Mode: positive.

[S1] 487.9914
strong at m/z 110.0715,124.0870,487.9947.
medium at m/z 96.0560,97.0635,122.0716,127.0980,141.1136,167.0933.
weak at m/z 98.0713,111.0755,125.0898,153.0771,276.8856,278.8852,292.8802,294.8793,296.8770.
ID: Ion C16H20Br2N5O3+, likely [M+H]+ of C16H19Br2N5O3; structure open. Likely class: Phenol ethers. (p = 0.98). Elutes at 6.2 min.
Assigned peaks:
- 96.0560 C4H6N3+
- 98.0713 C4H8N3+
- 110.0715 C5H8N3+
- 122.0716 C6H8N3+
- 124.0870 C6H10N3+
- 127.0980 C5H11N4+
- 141.1136 C6H13N4+
- 153.0771 C6H9N4O+
- 167.0933 C7H11N4O+
- 276.8856 C8H7Br2O+
- 292.8802 C8H7Br2O2+ (loss of C8H13N5O)
- 296.8770 C7H7Br2O3+ (loss of C9H13N5)
- 487.9947 C16H20Br2N5O3+ (precursor)
Possible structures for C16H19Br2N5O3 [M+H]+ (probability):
- COc1c(Br)cc(CC(=NO)C(=O)NCCCc2c[nH]c(N)n2)cc1Br (in silico): 0.17
- something else: 0.83

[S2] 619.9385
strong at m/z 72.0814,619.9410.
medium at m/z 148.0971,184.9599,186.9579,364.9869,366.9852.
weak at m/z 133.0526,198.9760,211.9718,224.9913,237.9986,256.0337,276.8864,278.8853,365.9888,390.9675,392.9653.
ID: Ion C21H25Br3N3O4+, likely [M+H]+ of C21H24Br3N3O4; structure open. Likely class: Phenol ethers. (p = 0.97). Elutes at 6.4 min.
Assigned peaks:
- 72.0814 C4H10N+
- 148.0971 C6H14NO3+
- 184.9599 C7H6BrO+
- 198.9760 C8H8BrO+
- 211.9718 C8H7BrNO+
- 224.9913 C10H10BrO+
- 237.9986 C9H9BrN3+
- 256.0337 C11H15BrNO+
- 364.9869 C12H19Br2N2O+
- 619.9410 C21H25Br3N3O4+ (precursor)
Possible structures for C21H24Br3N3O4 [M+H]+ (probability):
- CNCCCOc1c(Br)cc(CCNC(=O)C(Cc2ccc(O)c(Br)c2)=NO)cc1Br: 0.45
- NCCCCOc1c(Br)cc(CCNC(=O)C(Cc2ccc(O)c(Br)c2)=NO)cc1Br (in silico): 0.06
- something else: 0.49

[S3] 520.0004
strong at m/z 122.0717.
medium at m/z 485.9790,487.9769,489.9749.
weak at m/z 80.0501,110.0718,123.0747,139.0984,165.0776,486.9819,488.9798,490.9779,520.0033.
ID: Precursor ion composition C18H12BrFN7O6+; no structure assigned. Elutes at 6.4 min.
Assigned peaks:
- 485.9790 C17H9BrN7O6+ (loss of CH3F)
- 487.9769 C17H8BrFN7O5+ (loss of CH4O)
- 520.0033 C18H12BrFN7O6+ (precursor)

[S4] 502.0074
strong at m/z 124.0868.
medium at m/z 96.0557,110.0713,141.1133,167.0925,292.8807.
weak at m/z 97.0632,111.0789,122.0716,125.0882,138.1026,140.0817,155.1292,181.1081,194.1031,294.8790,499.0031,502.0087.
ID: Ion C17H22Br2N5O3+, likely [M+H]+ of C17H21Br2N5O3; structure open. (p = 0.95). Elutes at 6.6 min.
Assigned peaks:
- 96.0557 C4H6N3+
- 110.0713 C5H8N3+
- 124.0868 C6H10N3+
- 138.1026 C7H12N3+
- 141.1133 C6H13N4+
- 167.0925 C7H11N4O+
- 194.1031 C8H12N5O+
- 292.8807 C8H7Br2O2+

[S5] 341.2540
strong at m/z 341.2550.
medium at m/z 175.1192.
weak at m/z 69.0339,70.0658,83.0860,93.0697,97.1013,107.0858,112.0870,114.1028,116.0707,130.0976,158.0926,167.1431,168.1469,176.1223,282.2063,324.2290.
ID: Level 3: C17H32N4O3 | [M+H]+ | FA 11:1 amide of arginine or isomer. The chain is known only by its carbons and double bonds. Compound class: N-acyl amide. Elutes at 6.8 min.
Assigned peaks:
- 83.0860 C6H11+
- 93.0697 C7H9+
- 97.1013 C7H13+
- 107.0858 C8H11+
- 112.0870 C5H10N3+
- 114.1028 C5H12N3+
- 116.0707 C5H10NO2+
- 130.0976 C5H12N3O+
- 158.0926 C6H12N3O2+ (loss of C11H21NO)
- 167.1431 C11H19O+ (loss of C6H14N4O2)
- 175.1192 C6H15N4O2+ (loss of C11H18O)
- 282.2063 C16H28NO3+ (loss of CH5N3)
- 324.2290 C17H30N3O3+ (loss of NH3)
- 341.2550 C17H33N4O3+ (precursor)

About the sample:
Species: Verongula (sponge)
Study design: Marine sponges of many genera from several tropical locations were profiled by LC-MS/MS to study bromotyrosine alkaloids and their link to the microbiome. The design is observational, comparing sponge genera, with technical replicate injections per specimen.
Setting: Florida Keys
Method: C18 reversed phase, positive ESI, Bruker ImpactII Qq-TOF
Material: frozen sponge tissue
Extract: dichloromethane-methanol (1:1)
Project: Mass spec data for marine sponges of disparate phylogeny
Tags: Marine sponge, Natural products
